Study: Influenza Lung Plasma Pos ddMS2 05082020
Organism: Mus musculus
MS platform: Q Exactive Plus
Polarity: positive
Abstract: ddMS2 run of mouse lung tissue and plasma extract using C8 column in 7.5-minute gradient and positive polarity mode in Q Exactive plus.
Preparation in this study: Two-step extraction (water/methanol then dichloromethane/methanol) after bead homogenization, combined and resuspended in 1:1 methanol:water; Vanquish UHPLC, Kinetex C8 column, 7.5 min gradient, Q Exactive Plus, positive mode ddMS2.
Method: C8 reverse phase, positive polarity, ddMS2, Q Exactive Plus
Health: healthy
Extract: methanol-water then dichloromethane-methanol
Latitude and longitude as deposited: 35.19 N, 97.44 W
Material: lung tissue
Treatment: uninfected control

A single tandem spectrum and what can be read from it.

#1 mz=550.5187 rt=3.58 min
[55.0551, 98] "C4H7+";[57.0707, 147] "C4H9+";[67.0550, 216] "C5H7+";[69.0705, 92] "C5H9+";[70.0658, 152] "C4H8N+";[71.0863, 64] "C5H11+";[81.0705, 199] "C6H9+";[83.0862, 57] "C6H11+";[88.0763, 384] "C4H10NO+";[95.0860, 165] "C7H11+";[106.0868, 49] "C4H12NO2+";[270.2794, 212] "C17H36NO+";[307.2634, 109] "C20H35O2+";[550.5198, 999] "precursor"
Result: The ion is best explained as C35H68NO3+.
